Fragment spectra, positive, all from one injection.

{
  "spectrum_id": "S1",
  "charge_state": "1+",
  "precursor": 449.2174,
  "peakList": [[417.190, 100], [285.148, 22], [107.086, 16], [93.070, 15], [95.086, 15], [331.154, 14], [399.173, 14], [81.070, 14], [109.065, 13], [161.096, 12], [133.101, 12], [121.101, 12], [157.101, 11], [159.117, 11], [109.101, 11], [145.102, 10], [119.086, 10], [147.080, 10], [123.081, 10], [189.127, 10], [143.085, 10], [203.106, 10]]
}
Peaks explained: 417.190 C23H29O7+, 331.154 C19H23O5+, 285.148 C18H21O3+, 107.086 C8H11+, 95.086 C7H11+, 93.070 C7H9+. Ion C24H33O8+, likely [M+H]+ of C24H32O8; structure open. (p = 0.86). RT 566 s.

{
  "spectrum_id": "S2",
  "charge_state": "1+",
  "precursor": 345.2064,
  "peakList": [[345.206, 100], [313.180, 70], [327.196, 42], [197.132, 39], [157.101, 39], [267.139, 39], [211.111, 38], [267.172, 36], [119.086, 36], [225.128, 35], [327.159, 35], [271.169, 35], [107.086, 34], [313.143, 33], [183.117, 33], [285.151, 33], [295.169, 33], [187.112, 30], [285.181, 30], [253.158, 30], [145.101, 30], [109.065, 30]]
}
The ion is C21H29O4+. (p = 1.00). RT 569 s.

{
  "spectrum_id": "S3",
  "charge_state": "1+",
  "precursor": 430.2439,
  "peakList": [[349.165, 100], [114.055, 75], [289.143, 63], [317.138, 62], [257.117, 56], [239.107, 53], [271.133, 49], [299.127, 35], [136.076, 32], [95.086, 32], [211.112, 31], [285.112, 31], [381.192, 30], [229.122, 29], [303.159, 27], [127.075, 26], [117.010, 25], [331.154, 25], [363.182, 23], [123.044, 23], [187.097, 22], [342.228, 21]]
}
Main product ions: 349.165 C19H25O6+, 317.138 C18H21O5+, 299.127 C18H19O4+, 95.086 C7H11+. The ion is C21H36NO8+. (p = 0.97). RT 570 s.

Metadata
Source given for the study: environmental samples
Mass spectrometer: Q Exactive
Study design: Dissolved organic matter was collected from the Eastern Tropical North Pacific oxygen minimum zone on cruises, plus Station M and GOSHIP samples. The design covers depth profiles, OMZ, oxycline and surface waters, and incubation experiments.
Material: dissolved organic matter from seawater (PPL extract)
Extract: solid phase extraction (PPL), methanol
Method: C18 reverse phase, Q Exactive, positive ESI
Study: Lab ETNP 2017 and 2018
